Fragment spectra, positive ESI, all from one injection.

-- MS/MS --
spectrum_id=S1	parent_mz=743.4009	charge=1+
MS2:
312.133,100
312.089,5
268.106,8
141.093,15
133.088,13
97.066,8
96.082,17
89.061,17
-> Unknown. tR 458 s.

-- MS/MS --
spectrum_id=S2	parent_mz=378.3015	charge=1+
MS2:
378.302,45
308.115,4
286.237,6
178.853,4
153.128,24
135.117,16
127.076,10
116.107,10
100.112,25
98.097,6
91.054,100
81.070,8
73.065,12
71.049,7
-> Composition C23H40NO3+; not identified further. tR 461 s.
Annotated peaks: 71.049 = C4H7O+; 73.065 = C4H9O+; 81.070 = C6H9+; 91.054 = C7H7+; 98.097 = C6H12N+; 100.112 = C6H14N+; 116.107 = C6H14NO+; 127.076 = C7H11O2+; 135.117 = C10H15+; 153.128 = C10H17O+; 286.237 = C16H32NO3+ (C7H8 lost); 378.302 = C23H40NO3+ precursor

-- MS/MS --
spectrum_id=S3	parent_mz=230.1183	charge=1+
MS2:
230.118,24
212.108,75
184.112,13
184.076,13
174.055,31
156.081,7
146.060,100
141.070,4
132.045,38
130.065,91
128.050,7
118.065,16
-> Composition C14H16NO2+; not identified further. tR 462 s.
Annotated peaks: 118.065 = C8H8N+; 128.050 = C9H6N+; 130.065 = C9H8N+; 132.045 = C8H6NO+ (C6H10O lost); 146.060 = C9H8NO+ (C5H8O lost); 156.081 = C11H10N+ (C3H6O2 lost); 174.055 = C10H8NO2+ (C4H8 lost); 184.076 = C12H10NO+ (C2H6O lost); 184.112 = C13H14N+ (CH2O2 lost); 212.108 = C14H14NO+ (H2O lost); 230.118 = C14H16NO2+ precursor

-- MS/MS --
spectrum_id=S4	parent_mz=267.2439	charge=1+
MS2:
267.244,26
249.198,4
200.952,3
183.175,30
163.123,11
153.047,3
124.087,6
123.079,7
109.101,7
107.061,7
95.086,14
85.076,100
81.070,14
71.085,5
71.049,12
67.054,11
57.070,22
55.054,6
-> Tentative composition C16H31N2O+. tR 463 s.
Annotated peaks: 55.054 = C4H7+; 57.070 = C4H9+; 67.054 = C5H7+; 71.049 = C4H7O+; 71.085 = C5H11+; 81.070 = C6H9+; 85.076 = C4H9N2+; 95.086 = C7H11+; 107.061 = C6H7N2+; 109.101 = C8H13+; 183.175 = C12H23O+ (C4H8N2 lost); 267.244 = C16H31N2O+ precursor

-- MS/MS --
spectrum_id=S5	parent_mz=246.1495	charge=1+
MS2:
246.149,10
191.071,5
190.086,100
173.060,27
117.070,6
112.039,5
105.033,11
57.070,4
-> C15H20NO2+; most likely C15H19NO2 as [M+H]+. No structure assigned. tR 465 s.
Annotated peaks: 105.033 = C7H5O+; 112.039 = C5H6NO2+; 117.070 = C9H9+; 173.060 = C11H9O2+ (C4H11N lost); 190.086 = C11H12NO2+ (C4H8 lost); 246.149 = C15H20NO2+ precursor
Possible structures for C15H19NO2 [M+H]+ (probability): CC(C)(C)NC(=O)C1(C(=O)c2ccccc2)CC1 (in silico), p=18%; not listed, p=82%

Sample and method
Source: Escherichia coli
Mass spectrometer: Orbitrap ID-X
Preparation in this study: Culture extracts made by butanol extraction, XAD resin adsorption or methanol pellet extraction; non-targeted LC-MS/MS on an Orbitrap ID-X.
Extract: butanol
Method: Orbitrap ID-X LC-MS/MS
Genotype: empty vector control
Data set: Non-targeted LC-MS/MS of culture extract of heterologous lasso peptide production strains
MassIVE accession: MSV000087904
